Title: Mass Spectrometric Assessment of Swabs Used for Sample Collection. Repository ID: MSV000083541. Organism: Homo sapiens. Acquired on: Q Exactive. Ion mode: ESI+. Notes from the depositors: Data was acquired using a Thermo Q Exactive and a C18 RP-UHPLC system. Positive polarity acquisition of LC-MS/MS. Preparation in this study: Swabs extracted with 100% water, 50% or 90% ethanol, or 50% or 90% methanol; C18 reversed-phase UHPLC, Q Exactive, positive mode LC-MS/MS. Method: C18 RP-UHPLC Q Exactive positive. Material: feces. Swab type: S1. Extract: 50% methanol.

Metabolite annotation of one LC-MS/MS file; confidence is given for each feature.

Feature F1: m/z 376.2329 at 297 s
dominant, above 60% of base peak:
121.1013 [C9H13+], 161.1327 [C12H17+]
major, 25-60%:
179.1433 [C12H19O+ (loss of C6H15NO6)], 239.1644 [C14H23O3+ (loss of C4H11NO4)]
minor, 5-25%:
79.0545 [C6H7+], 81.0702 [C6H9+], 93.0701 [C7H9+], 95.0857 [C7H11+], 105.0700 [C8H9+], 107.0856 [C8H11+], 109.1013 [C8H13+], 119.0857 [C9H11+], 123.0803 [C8H11O+], 125.0963 [C8H13O+], 133.1014, 135.1169 [C10H15+], 162.1350, 299.1854 [C16H27O5+ (loss of C2H7NO2)]
Annotation: C18H34NO7+; most likely C18H30O7 as [M+NH4]+. No structure assigned.

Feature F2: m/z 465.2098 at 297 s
dominant, above 60% of base peak:
405.1886 [C20H30NaO7+ (loss of C2H4O2)], 465.2102 [C22H34NaO9+ (precursor)]
major, 25-60%:
345.1689
minor, 5-25%:
67.0546 [C5H7+], 81.0702 [C6H9+], 89.0597 [C4H9O2+], 91.0544 [C7H7+], 95.0859 [C7H11+], 105.0701 [C8H9+], 119.0856 [C9H11+], 131.0858 [C10H11+], 133.0859, 133.1014, 143.0859 [C11H11+], 145.1015 [C11H13+], 147.1172 [C11H15+], 285.1465 [C16H22NaO3+ (loss of C6H12O6)], 406.1935
Annotation: C22H34NaO9+; most likely C22H34O9 as [M+Na]+. No structure assigned.

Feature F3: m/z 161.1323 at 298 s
dominant, above 60% of base peak:
133.1013, 161.1327 [C12H17+ (precursor)]
major, 25-60%:
105.0700 [C8H9+ (loss of C4H8)], 119.0857 [C9H11+ (loss of C3H6)]
minor, 5-25%:
81.0701 [C6H9+ (loss of C6H8)], 91.0543 [C7H7+ (loss of C5H10)], 93.0700 [C7H9+ (loss of C5H8)]
trace, below 5%:
55.0548 [C4H7+ (loss of C8H10)], 67.0547 [C5H7+ (loss of C7H10)], 69.0703 [C5H9+ (loss of C7H8)], 79.0545 [C6H7+ (loss of C6H10)], 95.0855, 106.0734, 107.0857 [C8H11+ (loss of C4H6)], 117.0704, 120.0887, 131.0860, 134.1048
Annotation: Ion formula C12H17+; adduct and structure open. Possibly formed in the source.

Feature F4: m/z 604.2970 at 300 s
dominant, above 60% of base peak:
81.0337 [C5H5O+], 89.0598 [C4H9O2+], 227.1434 [C16H19O+]
major, 25-60%:
73.0287 [C3H5O2+], 79.0545 [C6H7+], 81.0701 [C6H9+], 83.0494 [C5H7O+], 87.0442 [C4H7O2+], 91.0543 [C7H7+], 93.0701 [C7H9+], 95.0492 [C6H7O+], 105.0700 [C8H9+], 129.0703 [C10H9+], 131.0856 [C10H11+], 133.0862, 143.0857 [C11H11+], 169.1016 [C13H13+]
minor, 5-25%:
67.0547 [C5H7+]
Annotation: C28H46NO13+; most likely C28H42O13 as [M+NH4]+. No structure assigned.

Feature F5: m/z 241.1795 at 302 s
dominant, above 60% of base peak:
241.1798 [C14H25O3+ (precursor)]
major, 25-60%:
71.0495 [C4H7O+ (loss of C10H18O2)]
minor, 5-25%:
57.0341 [C3H5O+ (loss of C11H20O2)], 69.0703 [C5H9+ (loss of C9H16O3)], 79.0545 [C6H7+ (loss of C8H18O3)], 81.0701 [C6H9+ (loss of C8H16O3)], 83.0858 [C6H11+ (loss of C8H14O3)], 93.0699 [C7H9+ (loss of C7H16O3)], 95.0857 [C7H11+ (loss of C7H14O3)], 107.0853 [C8H11+ (loss of C6H14O3)], 109.1014 [C8H13+ (loss of C6H12O3)], 121.1017 [C9H13+ (loss of C5H12O3)]
trace, below 5%:
57.0702 [C4H9+ (loss of C10H16O3)], 85.0648 [C5H9O+ (loss of C9H16O2)], 97.0647 [C6H9O+ (loss of C8H16O2)], 97.1011 [C7H13+ (loss of C7H12O3)], 99.0805 [C6H11O+ (loss of C8H14O2)], 151.1481 [C11H19+ (loss of C3H6O3)]
Annotation: Ion formula C14H25O3+; adduct and structure open.

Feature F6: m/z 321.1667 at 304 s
dominant, above 60% of base peak:
261.1464 [C14H22NaO3+ (loss of C2H4O2)], 321.1676 [C16H26NaO5+ (precursor)]
minor, 5-25%:
93.0702 [C7H9+], 95.0857 [C7H11+], 107.0857 [C8H11+], 121.1012 [C9H13+], 135.1172 [C10H15+ (loss of C6H11NaO5)], 161.1326 [C12H17+ (loss of C4H9NaO5)], 179.1432 [C12H19O+ (loss of C4H7NaO4)], 201.1261 [C12H18NaO+ (loss of C4H8O4)]
trace, below 5%:
57.0704, 67.0546, 79.0545 [C6H7+], 81.0702 [C6H9+], 95.0492, 105.0699 [C8H9+], 119.0857 [C9H11+], 262.1498
Annotation: C16H26NaO5+; most likely C16H26O5 as [M+Na]+. No structure assigned.

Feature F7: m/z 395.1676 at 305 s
dominant, above 60% of base peak:
395.1671 [C18H28NaO8+ (precursor)]
major, 25-60%:
133.1015, 151.1125 [C10H15O+], 335.1472 [C16H24NaO6+ (loss of C2H4O2)]
minor, 5-25%:
71.0494 [C4H7O+], 79.0546 [C6H7+], 81.0702 [C6H9+], 87.0443 [C4H7O2+], 89.0600 [C4H9O2+], 91.0545 [C7H7+], 93.0701 [C7H9+], 95.0857 [C7H11+], 99.0444 [C5H7O2+], 105.0700 [C8H9+], 109.1013 [C8H13+], 275.1259 [C14H20NaO4+ (loss of C4H8O4)], 335.1837, 335.2206
Annotation: C18H28NaO8+; most likely C18H28O8 as [M+Na]+. No structure assigned.

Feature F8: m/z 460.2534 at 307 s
dominant, above 60% of base peak:
89.0599 [C4H9O2+], 119.0856 [C9H11+], 145.1014 [C11H13+], 203.1434 [C14H19O+]
major, 25-60%:
79.0546 [C6H7+], 81.0701 [C6H9+], 91.0542 [C7H7+], 93.0700 [C7H9+], 95.0492 [C6H7O+], 95.0856 [C7H11+], 105.0702 [C8H9+], 117.0697 [C9H9+], 131.0858 [C10H11+], 133.0859, 133.1012, 159.1170 [C12H15+], 185.1330 [C14H17+], 285.1374
Annotation: C22H38NO9+; most likely C22H34O9 as [M+NH4]+. No structure assigned.

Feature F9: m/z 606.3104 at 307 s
dominant, above 60% of base peak:
79.0545 [C6H7+], 81.0338 [C5H5O+], 89.0599 [C4H9O2+], 105.0702 [C8H9+], 171.1170 [C13H15+], 229.1594 [C16H21O+]
major, 25-60%:
67.0546 [C5H7+], 81.0701 [C6H9+], 83.0495 [C5H7O+], 87.0444 [C4H7O2+], 91.0544 [C7H7+], 93.0700 [C7H9+], 119.0858 [C9H11+], 131.0860 [C10H11+], 133.0861, 143.0856 [C11H11+], 169.1009 [C13H13+], 211.1482 [C16H19+]
Annotation: C28H48NO13+; most likely C28H44O13 as [M+NH4]+. No structure assigned.

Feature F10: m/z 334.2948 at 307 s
dominant, above 60% of base peak:
334.2956 [C18H40NO4+ (precursor)]
major, 25-60%:
242.2482 [C15H32NO+ (loss of C3H8O3)]
minor, 5-25%:
88.0759 [C4H10NO+], 286.2742 [C17H36NO2+ (loss of CH4O2)]
trace, below 5%:
56.0500 [C3H6N+], 57.0704 [C4H9+], 58.0657 [C3H8N+], 71.0858, 74.0604 [C3H8NO+], 86.0603 [C4H8NO+], 104.0707 [C4H10NO2+], 118.0864, 132.1021 [C6H14NO2+], 162.1127 [C7H16NO3+ (loss of C11H24O)], 166.1077 [C6H16NO4+ (loss of C12H24)], 243.2518, 254.2482, 316.2855 [C18H38NO3+ (loss of H2O)]
Annotation: Ion formula C18H40NO4+; adduct and structure open.

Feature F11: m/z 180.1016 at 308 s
dominant, above 60% of base peak:
180.1021 [C10H14NO2+ (precursor)]
minor, 5-25%:
120.0809 [C8H10N+ (loss of C2H4O2)], 121.0888 [C8H11N+•], 138.0915 [C8H12NO+ (loss of C2H2O)], 162.0915 [C10H12NO+ (loss of H2O)]
trace, below 5%:
93.0699 [C7H9+ (loss of C3H5NO2)], 95.0856 [C7H11+ (loss of C3H3NO2)], 107.0732, 108.0811, 110.0965 [C7H12N+ (loss of C3H2O2)], 134.0966 [C9H12N+ (loss of CH2O2)], 135.1043, 136.1122 [C9H14N+ (loss of CO2)], 139.0950, 161.1326
Annotation: Ion formula C10H14NO2+; adduct and structure open.

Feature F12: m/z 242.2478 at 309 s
dominant, above 60% of base peak:
88.0759 [C4H10NO+ (loss of C11H22)]
major, 25-60%:
242.2481 [C15H32NO+ (precursor)]
minor, 5-25%:
57.0340 [C3H5O+ (loss of C12H27N)], 57.0705 [C4H9+ (loss of C11H23NO)], 67.0547 [C5H7+ (loss of C10H25NO)], 69.0702 [C5H9+ (loss of C10H23NO)], 71.0495 [C4H7O+ (loss of C11H25N)], 71.0860 [C5H11+ (loss of C10H21NO)], 81.0701 [C6H9+ (loss of C9H23NO)], 85.0651 [C5H9O+ (loss of C10H23N)], 89.0234, 95.0856 [C7H11+ (loss of C8H21NO)], 99.0806 [C6H11O+ (loss of C9H21N)], 109.1013 [C8H13+ (loss of C7H19NO)], 129.0913, 143.1068, 178.9935, 214.2164 [C13H28NO+ (loss of C2H4)]
Annotation: Ion formula C15H32NO+; adduct and structure open. Possibly formed in the source.

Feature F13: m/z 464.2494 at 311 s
dominant, above 60% of base peak:
147.1170 [C11H15+]
major, 25-60%:
105.0700 [C8H9+], 119.0857 [C9H11+]
minor, 5-25%:
91.0543 [C7H7+], 148.1204
trace, below 5%:
55.0548, 67.0547 [C5H7+], 69.0702, 79.0545, 81.0701 [C6H9+], 89.0599, 93.0700, 106.0732, 120.0890, 145.1015, 165.1275, 207.1381, 387.2042
Annotation: C21H38NO10+; most likely C21H34O10 as [M+NH4]+. No structure assigned.

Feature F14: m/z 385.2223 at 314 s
dominant, above 60% of base peak:
147.1170 [C11H15+]
major, 25-60%:
105.0700 [C8H9+], 145.1014 [C11H13+], 187.1483 [C14H19+ (loss of C6H14O7)]
minor, 5-25%:
79.0545 [C6H7+], 81.0701 [C6H9+], 85.0650 [C5H9O+], 91.0543 [C7H7+], 93.0701 [C7H9+], 95.0856 [C7H11+], 107.0857 [C8H11+], 119.0857 [C9H11+], 121.1013 [C9H13+], 131.0856 [C10H11+], 133.1014, 159.1170 [C12H15+], 163.1483 [C12H19+], 205.1590 [C14H21O+ (loss of C6H12O6)]
Annotation: C20H33O7+; most likely C20H32O7 as [M+H]+. No structure assigned.

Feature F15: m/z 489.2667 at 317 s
dominant, above 60% of base peak:
489.2677 [C22H42NaO10+ (precursor)]
minor, 5-25%:
363.1632 [C14H28NaO9+ (loss of C8H14O)], 431.2621 [C20H40NaO8+ (loss of C2H2O2)]
trace, below 5%:
305.1573 [C12H26NaO7+ (loss of C10H16O3)], 319.1364 [C12H24NaO8+ (loss of C10H18O2)], 345.1533 [C14H26NaO8+ (loss of C8H16O2)], 364.1680, 432.2663
Annotation: C22H42NaO10+; most likely C22H42O10 as [M+Na]+. No structure assigned. Class: Carboxylic acids and derivatives.
Candidates for C22H42O10 [M+Na]+, with the chance of each: CCCCCCCC(=O)OCCOCCOCCOCCOCCOCCOCC(=O)O (0.43); CCCCC(CC)C(=O)OCCOCCOCCOCCOCCOCCOCC(=O)O (0.28); none of these (0.29)

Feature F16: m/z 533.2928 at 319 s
dominant, above 60% of base peak:
533.2938 [C24H46NaO11+ (precursor)]
minor, 5-25%:
407.1894 [C16H32NaO10+ (loss of C8H14O)], 475.2883 [C22H44NaO9+ (loss of C2H2O2)]
trace, below 5%:
89.0597 [C4H9O2+], 275.1102 [C10H20NaO7+], 331.1735, 349.1824 [C14H30NaO8+ (loss of C10H16O3)], 363.1622 [C14H28NaO9+ (loss of C10H18O2)], 389.1778 [C16H30NaO9+ (loss of C8H16O2)], 476.2928
Annotation: C24H46NaO11+; most likely C24H46O11 as [M+Na]+. No structure assigned.
Candidates for C24H46O11 [M+Na]+, with the chance of each: CCCCCCCC(=O)OCCOCCOCCOCCOCCOCCOCCOCC(=O)O (0.42); CCCCC(CC)C(=O)OCCOCCOCCOCCOCCOCCOCCOCC(=O)O (0.28); none of these (0.30)

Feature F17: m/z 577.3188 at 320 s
dominant, above 60% of base peak:
577.3206 [C26H50NaO12+ (precursor)]
minor, 5-25%:
519.3142 [C24H48NaO10+ (loss of C2H2O2)]
trace, below 5%:
79.0545, 81.0337 [C5H5O+], 81.0701 [C6H9+], 89.0598 [C4H9O2+], 133.0860, 275.1100 [C10H20NaO7+], 319.1360 [C12H24NaO8+], 375.2007, 393.2097 [C16H34NaO9+ (loss of C10H16O3)], 407.1903, 433.2046 [C18H34NaO10+ (loss of C8H16O2)], 451.2162, 520.3159
Annotation: C26H50NaO12+; most likely C26H50O12 as [M+Na]+. No structure assigned.
Candidates for C26H50O12 [M+Na]+, with the chance of each: CCCCCCCC(=O)OCCOCCOCCOCCOCCOCCOCCOCCOCC(=O)O (0.34); CCCCC(CC)C(=O)OCCOCCOCCOCCOCCOCCOCCOCCOCC(=O)O (0.28); none of these (0.38)

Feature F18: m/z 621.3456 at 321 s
dominant, above 60% of base peak:
621.3469 [C28H54NaO13+ (precursor)]
minor, 5-25%:
89.0599 [C4H9O2+], 563.3407 [C26H52NaO11+ (loss of C2H2O2)]
trace, below 5%:
67.0546 [C5H7+], 73.0289 [C3H5O2+], 79.0545 [C6H7+], 81.0338 [C5H5O+], 83.0495 [C5H7O+], 87.0441 [C4H7O2+], 91.0544 [C7H7+], 95.0856 [C7H11+], 131.0857 [C10H11+], 133.0862, 275.1105 [C10H20NaO7+], 319.1372 [C12H24NaO8+], 451.2180 [C20H35O11+ (loss of C8H19NaO2)], 495.2413 [C20H40NaO12+ (loss of C8H14O)], 564.3450
Annotation: C28H54NaO13+; most likely C28H54O13 as [M+Na]+. No structure assigned.
Candidates for C28H54O13 [M+Na]+, with the chance of each: CCCCCCCC(=O)OCCOCCOCCOCCOCCOCCOCCOCCOCCOCC(=O)O (0.28); CCCCC(CC)C(=O)OCCOCCOCCOCCOCCOCCOCCOCCOCCOCC(=O)O (0.18); none of these (0.54)

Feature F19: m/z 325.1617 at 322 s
dominant, above 60% of base peak:
81.0702 [C6H9+], 123.1170 [C9H15+], 325.1624 [C15H26NaO6+ (precursor)]
major, 25-60%:
265.1414 [C13H22NaO4+ (loss of C2H4O2)]
minor, 5-25%:
67.0546 [C5H7+], 79.0545 [C6H7+], 91.0543 [C7H7+], 93.0700 [C7H9+], 95.0856 [C7H11+], 105.0700 [C8H9+], 107.0857 [C8H11+], 119.0857 [C9H11+], 121.1013 [C9H13+], 131.0856 [C10H11+ (loss of C5H15NaO6)], 145.1014 [C11H13+ (loss of C4H13NaO6)], 147.1171 [C11H15+ (loss of C4H11NaO6)], 183.1381 [C11H19O2+ (loss of C4H7NaO4)], 187.1483 [C14H19+ (loss of CH7NaO6)]
Annotation: C15H26NaO6+; most likely C15H26O6 as [M+Na]+. No structure assigned.
Candidates for C15H26O6 [M+Na]+, with the chance of each: (3,6-diacetyloxy-2,4-dimethylheptyl) acetate, CC(=O)OCC(C)C(OC(C)=O)C(C)CC(C)OC(C)=O (0.05); [(3R,4S,6R)-4,6-diacetyloxy-7-methyloctan-3-yl] acetate, CCC(OC(C)=O)C(CC(OC(C)=O)C(C)C)OC(C)=O (0.04); CCCCCC(OC(C)=O)C(CCOC(C)=O)OC(C)=O (in silico) (0.03); none of these (0.88)

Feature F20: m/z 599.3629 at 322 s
dominant, above 60% of base peak:
171.1383 [C10H19O2+]
major, 25-60%:
89.0599 [C4H9O2+]
minor, 5-25%:
57.0705 [C4H9+], 87.0443 [C4H7O2+], 103.0392 [C4H7O3+], 133.0861, 172.1414
trace, below 5%:
59.0497, 67.0546, 73.0287, 79.0546, 81.0337, 81.0703, 83.0494, 95.0855, 131.0856, 177.1124, 241.1797
Annotation: Ion formula C28H55O13+; adduct and structure open.

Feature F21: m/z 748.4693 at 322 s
dominant, above 60% of base peak:
171.1382 [C10H19O2+]
minor, 5-25%:
87.0443 [C4H7O2+], 89.0599 [C4H9O2+], 103.0391 [C4H7O3+], 133.0861
trace, below 5%:
57.0704, 59.0497, 67.0546, 79.0545, 81.0337, 83.0493, 91.0543, 95.0493, 105.0700, 131.0704, 131.0857, 147.0654, 172.1417
Annotation: C34H70NO16+; most likely C34H66O16 as [M+NH4]+. No structure assigned.
Candidates for C34H66O16 [M+NH4]+, with the chance of each: CCCCCCCC(=O)OCCOCCOCCOCCOCCOCCOCCOCCOCCOCCOCCOCCOCC(=O)O (0.46); none of these (0.54)

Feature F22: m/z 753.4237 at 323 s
dominant, above 60% of base peak:
79.0546 [C6H7+], 81.0337 [C5H5O+], 89.0599 [C4H9O2+], 95.0493 [C6H7O+], 753.4249 [C34H66NaO16+ (precursor)]
major, 25-60%:
67.0547 [C5H7+], 81.0701 [C6H9+], 83.0493 [C5H7O+], 87.0443 [C4H7O2+], 91.0544 [C7H7+], 93.0701 [C7H9+], 105.0701 [C8H9+], 117.0701 [C9H9+], 131.0859 [C10H11+], 133.0863, 171.1384 [C10H19O2+]
minor, 5-25%:
95.0859 [C7H11+], 107.0493 [C7H7O+]
Annotation: C34H66NaO16+; most likely C34H66O16 as [M+Na]+. No structure assigned. This ion alone may not settle the call.

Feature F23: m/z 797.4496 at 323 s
dominant, above 60% of base peak:
81.0338 [C5H5O+], 89.0599 [C4H9O2+]
major, 25-60%:
79.0545 [C6H7+], 81.0702 [C6H9+], 83.0494 [C5H7O+], 87.0443 [C4H7O2+], 91.0543 [C7H7+], 93.0701 [C7H9+], 95.0493 [C6H7O+], 105.0700 [C8H9+], 131.0856 [C10H11+], 133.0862, 171.1382 [C10H19O2+], 413.2679, 414.2714, 797.4557 [C36H70NaO17+ (precursor)]
minor, 5-25%:
97.0649 [C6H9O+], 117.0699 [C9H9+]
Annotation: C36H70NaO17+; most likely C36H70O17 as [M+Na]+. No structure assigned. Class: Carboxylic acids and derivatives. This ion alone may not settle the call.

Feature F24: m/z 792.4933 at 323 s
dominant, above 60% of base peak:
171.1382 [C10H19O2+]
minor, 5-25%:
79.0545 [C6H7+], 81.0337 [C5H5O+], 83.0494 [C5H7O+], 87.0442 [C4H7O2+], 89.0599 [C4H9O2+], 103.0391 [C4H7O3+], 133.0861, 172.1415
trace, below 5%:
57.0704, 67.0547, 81.0701, 91.0543, 93.0700, 95.0492, 95.0856, 105.0701 [C8H9+], 131.0858 [C10H11+]
Annotation: C36H74NO17+; most likely C36H70O17 as [M+NH4]+. No structure assigned.
Candidates for C36H70O17 [M+NH4]+, with the chance of each: CCCCCCCC(=O)OCCOCCOCCOCCOCCOCCOCCOCCOCCOCCOCCOCCOCCOCC(=O)O (in silico) (0.10); CC(C)(C)OC(=O)COCCOCCOCCOCCOCCOCCOCCOCCOCCOCCOCCOCCOCC(=O)OC(C)(C)C (0.06); none of these (0.84)

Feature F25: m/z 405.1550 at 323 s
dominant, above 60% of base peak:
307.1880 [C16H28NaO4+ (loss of H2O4S)]
major, 25-60%:
225.1830 [C12H26NaO2+ (loss of C4H4O6S)]
minor, 5-25%:
165.0162, 171.1385 [C10H19O2+], 308.1918
trace, below 5%:
57.0704 [C4H9+], 71.0859, 85.0262, 85.1013, 89.0600, 133.0864, 167.0315, 183.0266, 202.9629 [C4H4NaO6S+], 220.9733, 226.1862, 246.9890 [C6H8NaO7S+ (loss of C10H22O)], 405.1539 [C16H30NaO8S+ (precursor)]
Annotation: C16H30NaO8S+; most likely C16H30O8S as [M+Na]+. No structure assigned.
Candidates for C16H30O8S [M+Na]+, with the chance of each: 4-(2-decoxyethoxy)-4-oxo-3-sulfobutanoic acid, CCCCCCCCCCOCCOC(=O)C(CC(=O)O)S(=O)(=O)O (0.24); CCCCCCCCCCOCCOC(=O)CC(C(=O)O)S(=O)(=O)O (in silico) (0.13); none of these (0.63)

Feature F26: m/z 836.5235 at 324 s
dominant, above 60% of base peak:
171.1382 [C10H19O2+]
minor, 5-25%:
79.0545 [C6H7+], 81.0337 [C5H5O+], 81.0702 [C6H9+], 83.0494 [C5H7O+], 87.0442 [C4H7O2+], 89.0599 [C4H9O2+], 91.0543 [C7H7+], 93.0700 [C7H9+], 95.0493 [C6H7O+], 103.0391 [C4H7O3+], 105.0699 [C8H9+], 117.0699 [C9H9+], 131.0857 [C10H11+], 133.0860, 221.1333 [C17H17+], 279.1747 [C20H23O+], 339.1963 [C22H27O3+]
Annotation: C38H78NO18+; most likely C38H74O18 as [M+NH4]+. No structure assigned.
Candidates for C38H74O18 [M+NH4]+, with the chance of each: CCCCCCCC(=O)OCCOCCOCCOCCOCCOCCOCCOCCOCCOCCOCCOCCOCCOCCOCC(=O)O (in silico) (0.09); CC(C)(C)OC(=O)COCCOCCOCCOCCOCCOCCOCCOCCOCCOCCOCCOCCOCCOCC(=O)OC(C)(C)C (0.04); CCCCC(CC)C(=O)OCCOCCOCCOCCOCCOCCOCCOCCOCCOCCOCCOCCOCCOCCOCC(=O)O (in silico) (0.03); none of these (0.84)

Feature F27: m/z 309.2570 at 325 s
dominant, above 60% of base peak:
309.2575 [C23H33+ (precursor)]
major, 25-60%:
145.1014 [C11H13+ (loss of C12H20)]
minor, 5-25%:
81.0701 [C6H9+], 89.0598, 93.0700 [C7H9+], 95.0855 [C7H11+], 107.0855 [C8H11+], 109.1012 [C8H13+], 121.1012 [C9H13+ (loss of C14H20)], 147.1171 [C11H15+ (loss of C12H18)], 149.1328 [C11H17+ (loss of C12H16)], 159.1171 [C12H15+ (loss of C11H18)], 161.1324 [C12H17+ (loss of C11H16)], 199.1484 [C15H19+ (loss of C8H14)], 201.1640 [C15H21+ (loss of C8H12)], 213.1638 [C16H21+ (loss of C7H12)], 215.1797 [C16H23+ (loss of C7H10)], 227.1799 [C17H23+ (loss of C6H10)]
Annotation: Ion formula C23H33+; adduct and structure open. Possibly formed in the source.

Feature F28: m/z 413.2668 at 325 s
dominant, above 60% of base peak:
413.2665 [C24H38NaO4+ (precursor)]
minor, 5-25%:
67.0547 [C5H7+], 81.0702 [C6H9+], 93.0699 [C7H9+], 95.0856 [C7H11+], 117.0699 [C9H9+], 131.0857 [C10H11+], 145.1015 [C11H13+], 173.1327 [C13H17+]
trace, below 5%:
79.0544 [C6H7+], 89.0597, 91.0544 [C7H7+], 105.0701 [C8H9+], 107.0857 [C8H11+], 119.0855 [C9H11+], 121.1015 [C9H13+], 133.1018, 171.1384 [C10H19O2+]
Annotation: Ion formula C24H38NaO4+; adduct and structure open. This ion alone may not settle the call.

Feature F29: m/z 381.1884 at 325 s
dominant, above 60% of base peak:
321.1674 [C16H26NaO5+ (loss of C2H4O2)], 381.1888 [C18H30NaO7+ (precursor)]
major, 25-60%:
121.1014 [C9H13+], 179.1433 [C12H19O+], 261.1463 [C14H22NaO3+ (loss of C4H8O4)]
minor, 5-25%:
79.0544 [C6H7+], 81.0702 [C6H9+], 93.0702 [C7H9+], 95.0492 [C6H7O+], 95.0858 [C7H11+], 161.1327 [C12H17+], 201.1249 [C12H18NaO+ (loss of C6H12O6)], 322.1714
trace, below 5%:
109.1011 [C8H13+], 123.0805 [C8H11O+], 133.1013, 135.1174 [C10H15+], 239.1637 [C14H23O3+ (loss of C4H7NaO4)]
Annotation: C18H30NaO7+; most likely C18H30O7 as [M+Na]+. No structure assigned.
